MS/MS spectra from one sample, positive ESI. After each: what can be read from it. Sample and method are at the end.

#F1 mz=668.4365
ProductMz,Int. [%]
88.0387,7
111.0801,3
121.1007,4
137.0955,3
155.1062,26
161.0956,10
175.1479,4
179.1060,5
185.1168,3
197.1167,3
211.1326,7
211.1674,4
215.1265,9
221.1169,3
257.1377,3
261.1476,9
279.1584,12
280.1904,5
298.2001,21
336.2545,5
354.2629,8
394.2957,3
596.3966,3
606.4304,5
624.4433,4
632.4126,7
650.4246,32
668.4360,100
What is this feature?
Best ion formula, uncertain: C36H62NO10+. Retention time: 448 s.
Assigned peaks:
m/z 88.0387 C3H6NO2+
m/z 111.0801 C7H11O+
m/z 121.1007 C9H13+
m/z 137.0955 C9H13O+
m/z 155.1062 C9H15O2+
m/z 161.0956 C11H13O+
m/z 175.1479 C13H19+
m/z 179.1060 C11H15O2+
m/z 185.1168 C10H17O3+
m/z 197.1167 C11H17O3+
m/z 211.1326 C12H19O3+
m/z 215.1265 C11H19O4+
m/z 221.1169 C13H17O3+
m/z 257.1377 C13H21O5+
m/z 261.1476 C16H21O3+
m/z 279.1584 C16H23O4+
m/z 280.1904 C16H26NO3+
m/z 298.2001 C16H28NO4+
m/z 354.2629 C20H36NO4+
m/z 624.4433 C35H62NO8+ (CO2 lost)
m/z 632.4126 C36H58NO8+ (2 H2O lost)
m/z 650.4246 C36H60NO9+ (H2O lost)
m/z 668.4360 precursor

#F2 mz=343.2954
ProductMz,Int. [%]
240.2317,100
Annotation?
Ion formula C19H39N2O3+; adduct and structure open. Likely class: Carboxylic acids and derivatives. Retention time: 454 s.
Assigned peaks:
m/z 240.2317 C15H30NO+ (C4H9NO2 lost)

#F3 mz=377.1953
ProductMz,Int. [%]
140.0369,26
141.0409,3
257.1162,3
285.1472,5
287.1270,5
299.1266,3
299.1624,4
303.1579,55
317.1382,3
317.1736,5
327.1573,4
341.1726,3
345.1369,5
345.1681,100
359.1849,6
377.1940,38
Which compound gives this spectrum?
Likely formula C21H28O6 ([M+H]+, ion C21H29O6+). Retention time: 457 s.
Assigned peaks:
m/z 285.1472 C18H21O3+ (C3H8O3 lost)
m/z 287.1270 C17H19O4+ (C4H10O2 lost)
m/z 303.1579 C18H23O4+ (C3H6O2 lost)
m/z 317.1736 C19H25O4+ (C2H4O2 lost)
m/z 345.1681 C20H25O5+ (CH4O lost)
m/z 359.1849 C21H27O5+ (H2O lost)
m/z 377.1940 precursor

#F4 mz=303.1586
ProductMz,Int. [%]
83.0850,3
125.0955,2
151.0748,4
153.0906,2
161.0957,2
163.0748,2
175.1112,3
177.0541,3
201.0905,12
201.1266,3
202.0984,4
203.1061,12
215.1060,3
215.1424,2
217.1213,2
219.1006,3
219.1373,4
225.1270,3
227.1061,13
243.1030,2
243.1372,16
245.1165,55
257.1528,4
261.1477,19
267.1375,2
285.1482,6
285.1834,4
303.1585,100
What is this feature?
Ion formula C18H23O4+; adduct and structure open. Retention time: 469 s.
Assigned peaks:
m/z 83.0850 C6H11+
m/z 125.0955 C8H13O+ (C10H10O3 lost)
m/z 151.0748 C9H11O2+ (C9H12O2 lost)
m/z 175.1112 C12H15O+ (C6H8O3 lost)
m/z 177.0541 C10H9O3+ (C8H14O lost)
m/z 201.0905 C13H13O2+ (C5H10O2 lost)
m/z 201.1266 C14H17O+ (C4H6O3 lost)
m/z 203.1061 C13H15O2+ (C5H8O2 lost)
m/z 215.1060 C14H15O2+ (C4H8O2 lost)
m/z 219.1006 C13H15O3+ (C5H8O lost)
m/z 219.1373 C14H19O2+ (C4H4O2 lost)
m/z 225.1270 C16H17O+ (C2H6O3 lost)
m/z 227.1061 C15H15O2+ (C3H8O2 lost)
m/z 243.1372 C16H19O2+ (C2H4O2 lost)
m/z 245.1165 C15H17O3+ (C3H6O lost)
m/z 257.1528 C17H21O2+ (CH2O2 lost)
m/z 261.1477 C16H21O3+ (C2H2O lost)
m/z 267.1375 C18H19O2+ (2 H2O lost)
m/z 285.1482 C18H21O3+ (H2O lost)
m/z 303.1585 precursor

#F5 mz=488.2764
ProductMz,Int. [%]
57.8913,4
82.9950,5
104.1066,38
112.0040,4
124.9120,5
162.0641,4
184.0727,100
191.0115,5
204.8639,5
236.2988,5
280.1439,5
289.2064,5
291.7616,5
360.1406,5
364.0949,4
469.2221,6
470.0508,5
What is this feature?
lysophosphatidylcholine; LPC 16:4; C24H42NO7P; [M+H]+. Double-bond position and branching are not determined. Retention time: 472 s.
Assigned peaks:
m/z 104.1066 C5H14NO+
m/z 184.0727 C5H15NO4P+

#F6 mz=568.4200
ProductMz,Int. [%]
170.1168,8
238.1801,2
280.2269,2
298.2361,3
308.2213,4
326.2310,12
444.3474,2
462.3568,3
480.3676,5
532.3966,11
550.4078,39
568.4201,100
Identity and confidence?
Best ion formula, uncertain: C32H58NO7+. Retention time: 472 s.
Assigned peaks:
m/z 170.1168 C9H16NO2+
m/z 238.1801 C14H24NO2+
m/z 280.2269 C17H30NO2+
m/z 298.2361 C17H32NO3+
m/z 308.2213 C18H30NO3+
m/z 326.2310 C18H32NO4+
m/z 462.3568 C28H48NO4+ (C4H10O3 lost)
m/z 480.3676 C28H50NO5+ (C4H8O2 lost)
m/z 532.3966 C32H54NO5+ (2 H2O lost)
m/z 550.4078 C32H56NO6+ (H2O lost)
m/z 568.4201 precursor

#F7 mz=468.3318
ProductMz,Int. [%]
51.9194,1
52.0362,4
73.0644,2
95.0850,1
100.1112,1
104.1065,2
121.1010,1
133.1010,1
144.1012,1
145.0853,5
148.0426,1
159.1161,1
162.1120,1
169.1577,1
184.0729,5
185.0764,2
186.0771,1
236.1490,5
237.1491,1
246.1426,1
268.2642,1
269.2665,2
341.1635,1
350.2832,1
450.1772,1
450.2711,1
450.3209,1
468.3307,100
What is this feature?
LDGTS 16:3, C26H45NO6, [M+H]+; lyso-DGTS or lyso-DGTA betaine lipid by its class-specific fragments. Double-bond position and branching are not determined. Retention time: 493 s.
Assigned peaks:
m/z 73.0644 C4H9O+
m/z 95.0850 C7H11+
m/z 100.1112 C6H14N+
m/z 121.1010 C9H13+
m/z 133.1010 C10H13+
m/z 144.1012 C7H14NO2+
m/z 145.0853 C7H13O3+
m/z 159.1161 C12H15+
m/z 162.1120 C7H16NO3+
m/z 169.1577 C11H21O+
m/z 236.1490 C10H22NO5+
m/z 350.2832 C25H36N+ (CH10O6 lost)
m/z 450.3209 C26H44NO5+ (H2O lost)
m/z 468.3307 precursor

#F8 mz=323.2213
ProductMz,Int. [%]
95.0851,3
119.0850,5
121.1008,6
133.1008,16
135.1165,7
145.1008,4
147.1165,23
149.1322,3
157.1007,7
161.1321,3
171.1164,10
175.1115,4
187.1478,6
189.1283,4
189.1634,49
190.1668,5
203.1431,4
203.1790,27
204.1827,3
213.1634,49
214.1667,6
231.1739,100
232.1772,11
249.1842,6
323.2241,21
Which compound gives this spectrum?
Ion formula C19H31O4+; adduct and structure open. Retention time: 505 s.
Assigned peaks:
m/z 119.0850 C9H11+
m/z 121.1008 C9H13+
m/z 133.1008 C10H13+ (C9H18O4 lost)
m/z 135.1165 C10H15+ (C9H16O4 lost)
m/z 145.1008 C11H13+ (C8H18O4 lost)
m/z 147.1165 C11H15+ (C8H16O4 lost)
m/z 157.1007 C12H13+ (C7H18O4 lost)
m/z 171.1164 C13H15+ (C6H16O4 lost)
m/z 175.1115 C12H15O+ (C7H16O3 lost)
m/z 187.1478 C14H19+ (C5H12O4 lost)
m/z 189.1634 C14H21+ (C5H10O4 lost)
m/z 203.1790 C15H23+ (C4H8O4 lost)
m/z 213.1634 C16H21+ (C3H10O4 lost)
m/z 231.1739 C16H23O+ (C3H8O3 lost)
m/z 249.1842 C16H25O2+ (C3H6O2 lost)
m/z 323.2241 precursor

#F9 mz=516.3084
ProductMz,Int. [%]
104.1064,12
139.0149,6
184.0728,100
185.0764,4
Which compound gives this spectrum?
[M+H]+ of LPC 18:4, C26H46NO7P (rule-based lipid annotation). Double-bond position and branching are not determined. Retention time: 506 s.
Assigned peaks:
m/z 104.1064 C5H14NO+
m/z 139.0149 C3H8O4P+
m/z 184.0728 C5H15NO4P+

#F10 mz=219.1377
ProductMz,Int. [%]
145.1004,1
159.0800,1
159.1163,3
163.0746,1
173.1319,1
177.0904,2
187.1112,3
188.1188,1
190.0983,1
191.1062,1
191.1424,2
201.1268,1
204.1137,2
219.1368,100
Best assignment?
Ion formula C14H19O2+; adduct and structure open. Retention time: 509 s.
Assigned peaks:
m/z 145.1004 C11H13+ (C3H6O2 lost)
m/z 159.0800 C11H11O+ (C3H8O lost)
m/z 159.1163 C12H15+ (C2H4O2 lost)
m/z 163.0746 C10H11O2+ (C4H8 lost)
m/z 173.1319 C13H17+ (CH2O2 lost)
m/z 177.0904 C11H13O2+ (C3H6 lost)
m/z 187.1112 C13H15O+ (CH4O lost)
m/z 188.1188 C13H16O+•
m/z 190.0983 C12H14O2+•
m/z 191.1062 C12H15O2+ (C2H4 lost)
m/z 191.1424 C13H19O+ (CO lost)
m/z 201.1268 C14H17O+ (H2O lost)
m/z 204.1137 C13H16O2+•
m/z 219.1368 precursor

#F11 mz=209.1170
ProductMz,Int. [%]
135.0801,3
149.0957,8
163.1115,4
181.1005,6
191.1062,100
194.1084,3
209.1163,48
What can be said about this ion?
Likely formula C12H16O3 ([M+H]+, ion C12H17O3+). Retention time: 515 s.
Assigned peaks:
m/z 149.0957 C10H13O+ (C2H4O2 lost)
m/z 163.1115 C11H15O+ (CH2O2 lost)
m/z 191.1062 C12H15O2+ (H2O lost)
m/z 209.1163 precursor

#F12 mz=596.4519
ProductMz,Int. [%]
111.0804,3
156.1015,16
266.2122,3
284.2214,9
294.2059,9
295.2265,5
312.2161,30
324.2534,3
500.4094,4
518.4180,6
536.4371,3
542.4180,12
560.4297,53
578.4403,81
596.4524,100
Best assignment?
Ion formula C34H62NO7+; adduct and structure open. Retention time: 520 s.
Assigned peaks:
m/z 156.1015 C8H14NO2+
m/z 284.2214 C16H30NO3+
m/z 294.2059 C17H28NO3+
m/z 295.2265 C18H31O3+
m/z 312.2161 C17H30NO4+
m/z 518.4180 C32H56NO4+ (C2H6O3 lost)
m/z 542.4180 C34H56NO4+ (3 H2O lost)
m/z 560.4297 C34H58NO5+ (2 H2O lost)
m/z 578.4403 C34H60NO6+ (H2O lost)
m/z 596.4524 precursor

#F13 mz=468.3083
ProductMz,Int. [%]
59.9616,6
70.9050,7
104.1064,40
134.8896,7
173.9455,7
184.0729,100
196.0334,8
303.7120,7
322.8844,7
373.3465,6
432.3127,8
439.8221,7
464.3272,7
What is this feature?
LPC 14:0, C22H46NO7P, [M+H]+; lysophosphatidylcholine by its class-specific fragments. Retention time: 524 s.
Assigned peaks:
m/z 104.1064 C5H14NO+
m/z 184.0729 C5H15NO4P+

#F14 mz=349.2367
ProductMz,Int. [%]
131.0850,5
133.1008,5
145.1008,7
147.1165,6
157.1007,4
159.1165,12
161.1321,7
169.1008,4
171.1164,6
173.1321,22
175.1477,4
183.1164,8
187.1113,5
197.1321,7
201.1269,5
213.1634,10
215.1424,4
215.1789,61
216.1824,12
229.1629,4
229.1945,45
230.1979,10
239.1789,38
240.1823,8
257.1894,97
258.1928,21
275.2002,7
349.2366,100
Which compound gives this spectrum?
Likely formula C21H32O4 ([M+H]+, ion C21H33O4+). Retention time: 528 s.
Assigned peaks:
m/z 131.0850 C10H11+
m/z 133.1008 C10H13+
m/z 145.1008 C11H13+
m/z 147.1165 C11H15+
m/z 157.1007 C12H13+ (C9H20O4 lost)
m/z 159.1165 C12H15+ (C9H18O4 lost)
m/z 161.1321 C12H17+ (C9H16O4 lost)
m/z 169.1008 C13H13+ (C8H20O4 lost)
m/z 171.1164 C13H15+ (C8H18O4 lost)
m/z 173.1321 C13H17+ (C8H16O4 lost)
m/z 175.1477 C13H19+ (C8H14O4 lost)
m/z 183.1164 C14H15+ (C7H18O4 lost)
m/z 187.1113 C13H15O+ (C8H18O3 lost)
m/z 201.1269 C14H17O+ (C7H16O3 lost)
m/z 213.1634 C16H21+ (C5H12O4 lost)
m/z 215.1424 C15H19O+ (C6H14O3 lost)
m/z 215.1789 C16H23+ (C5H10O4 lost)
m/z 229.1945 C17H25+ (C4H8O4 lost)
m/z 239.1789 C18H23+ (C3H10O4 lost)
m/z 257.1894 C18H25O+ (C3H8O3 lost)
m/z 275.2002 C18H27O2+ (C3H6O2 lost)
m/z 349.2366 precursor

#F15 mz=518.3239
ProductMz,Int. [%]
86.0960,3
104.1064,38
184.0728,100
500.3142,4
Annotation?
Level 3: LPC 18:3 | C26H48NO7P | [M+H]+. The chain is known only by its carbons and double bonds. Retention time: 529 s.
Assigned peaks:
m/z 104.1064 C5H14NO+
m/z 184.0728 C5H15NO4P+

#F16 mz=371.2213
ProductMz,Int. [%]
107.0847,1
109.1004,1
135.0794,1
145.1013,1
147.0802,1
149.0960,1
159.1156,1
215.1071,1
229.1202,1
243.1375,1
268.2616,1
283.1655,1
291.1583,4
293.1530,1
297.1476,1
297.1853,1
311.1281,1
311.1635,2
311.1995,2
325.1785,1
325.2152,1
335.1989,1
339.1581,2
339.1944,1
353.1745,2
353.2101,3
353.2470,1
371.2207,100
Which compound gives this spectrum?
Ion formula C23H31O4+; adduct and structure open. Retention time: 533 s.
Assigned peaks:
m/z 107.0847 C8H11+
m/z 109.1004 C8H13+
m/z 135.0794 C9H11O+
m/z 145.1013 C11H13+
m/z 147.0802 C10H11O+
m/z 149.0960 C10H13O+
m/z 159.1156 C12H15+
m/z 243.1375 C16H19O2+ (C7H12O2 lost)
m/z 291.1583 C17H23O4+ (C6H8 lost)
m/z 293.1530 C20H21O2+ (C3H10O2 lost)
m/z 297.1476 C19H21O3+ (C4H10O lost)
m/z 311.1635 C20H23O3+ (C3H8O lost)
m/z 311.1995 C21H27O2+ (C2H4O2 lost)
m/z 325.1785 C21H25O3+ (C2H6O lost)
m/z 325.2152 C22H29O2+ (CH2O2 lost)
m/z 335.1989 C23H27O2+ (2 H2O lost)
m/z 339.1944 C22H27O3+ (CH4O lost)
m/z 353.2101 C23H29O3+ (H2O lost)
m/z 371.2207 precursor

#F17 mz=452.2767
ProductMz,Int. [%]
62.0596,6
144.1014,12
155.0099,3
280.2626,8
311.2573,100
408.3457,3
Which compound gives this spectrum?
[M+H]+ of LPE 16:1, C21H42NO7P (rule-based lipid annotation). Retention time: 534 s.
Assigned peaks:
m/z 62.0596 C2H8NO+
m/z 144.1014 C7H14NO2+
m/z 280.2626 C18H34NO+ (C3H9O6P lost)
m/z 311.2573 C19H35O3+ (C2H8NO4P lost)

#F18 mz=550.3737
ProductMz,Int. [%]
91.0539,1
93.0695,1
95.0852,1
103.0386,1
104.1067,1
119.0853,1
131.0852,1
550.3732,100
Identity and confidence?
Level 4: C31H52NO7+. Retention time: 542 s.
Assigned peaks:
m/z 91.0539 C7H7+
m/z 93.0695 C7H9+
m/z 95.0852 C7H11+
m/z 103.0386 C4H7O3+
m/z 104.1067 C5H14NO+
m/z 119.0853 C9H11+
m/z 131.0852 C10H11+
m/z 550.3732 precursor

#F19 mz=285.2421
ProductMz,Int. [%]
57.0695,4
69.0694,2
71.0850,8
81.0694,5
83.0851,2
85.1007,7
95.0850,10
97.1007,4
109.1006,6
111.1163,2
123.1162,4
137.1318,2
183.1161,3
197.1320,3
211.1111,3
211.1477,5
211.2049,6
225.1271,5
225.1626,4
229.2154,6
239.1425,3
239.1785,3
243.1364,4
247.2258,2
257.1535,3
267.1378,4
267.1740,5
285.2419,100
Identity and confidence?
Ion formula C17H33O3+; adduct and structure open. Retention time: 546 s.
Assigned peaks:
m/z 57.0695 C4H9+
m/z 69.0694 C5H9+
m/z 71.0850 C5H11+
m/z 81.0694 C6H9+
m/z 83.0851 C6H11+
m/z 85.1007 C6H13+
m/z 95.0850 C7H11+ (C10H22O3 lost)
m/z 97.1007 C7H13+ (C10H20O3 lost)
m/z 109.1006 C8H13+ (C9H20O3 lost)
m/z 111.1163 C8H15+ (C9H18O3 lost)
m/z 123.1162 C9H15+ (C8H18O3 lost)
m/z 137.1318 C10H17+ (C7H16O3 lost)
m/z 211.2049 C14H27O+ (C3H6O2 lost)
m/z 229.2154 C14H29O2+ (C3H4O lost)
m/z 247.2258 C14H31O3+ (C3H2 lost)
m/z 285.2419 precursor

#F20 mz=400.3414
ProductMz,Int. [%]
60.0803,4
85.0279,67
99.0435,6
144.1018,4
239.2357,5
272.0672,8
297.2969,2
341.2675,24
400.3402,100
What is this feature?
Ion formula C23H46NO4+; adduct and structure open. Likely class: Fatty Acyls. Retention time: 560 s.
Assigned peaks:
m/z 60.0803 C3H10N+
m/z 85.0279 C4H5O2+
m/z 99.0435 C5H7O2+
m/z 144.1018 C7H14NO2+
m/z 239.2357 C16H31O+ (C7H15NO3 lost)
m/z 341.2675 C20H37O4+ (C3H9N lost)
m/z 400.3402 precursor

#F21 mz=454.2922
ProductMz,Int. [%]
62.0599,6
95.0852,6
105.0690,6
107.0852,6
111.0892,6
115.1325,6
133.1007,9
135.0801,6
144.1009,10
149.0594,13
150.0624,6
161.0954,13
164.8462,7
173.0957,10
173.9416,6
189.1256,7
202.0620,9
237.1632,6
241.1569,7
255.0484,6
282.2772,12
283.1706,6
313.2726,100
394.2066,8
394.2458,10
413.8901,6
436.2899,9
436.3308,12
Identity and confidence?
Lipid: LPE 16:0 (C21H44NO7P, [M+H]+). The spectrum gives chain length, not branching or attachment site. Retention time: 562 s.
Assigned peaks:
m/z 62.0599 C2H8NO+
m/z 95.0852 C7H11+
m/z 105.0690 C8H9+
m/z 107.0852 C8H11+
m/z 133.1007 C10H13+
m/z 135.0801 C9H11O+
m/z 144.1009 C7H14NO2+
m/z 149.0594 C9H9O2+
m/z 161.0954 C11H13O+
m/z 173.0957 C12H13O+
m/z 202.0620 C8H13NO3P+
m/z 237.1632 C18H21+
m/z 241.1569 C17H21O+
m/z 282.2772 C18H36NO+ (C3H9O6P lost)
m/z 313.2726 C19H37O3+ (C2H8NO4P lost)

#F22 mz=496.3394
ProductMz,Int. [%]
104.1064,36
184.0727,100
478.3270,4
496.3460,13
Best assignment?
Fragments are those of a lysophosphatidylcholine. Mass fits LPC 16:0, C24H50NO7P, as [M+H]+. The spectrum gives chain length, not branching or attachment site. Retention time: 564 s.
Assigned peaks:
m/z 104.1064 C5H14NO+
m/z 184.0727 C5H15NO4P+
m/z 478.3270 C24H49NO6P+ (H2O lost)

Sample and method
Source given for the study: environmental samples
Acquired on: LTQ Orbitrap Elite
Setting: coastal pier, diel sampling
Extract: PPL solid-phase extraction
Material: seawater dissolved organic matter
Method: positive mode DDA LC-MS/MS, LTQ Orbitrap Elite
Project: Scripps Diel Pier Study 2022 DOM Positive Mode
Keywords: DOM, Non-targeted LC-MS/MS, marine, diel
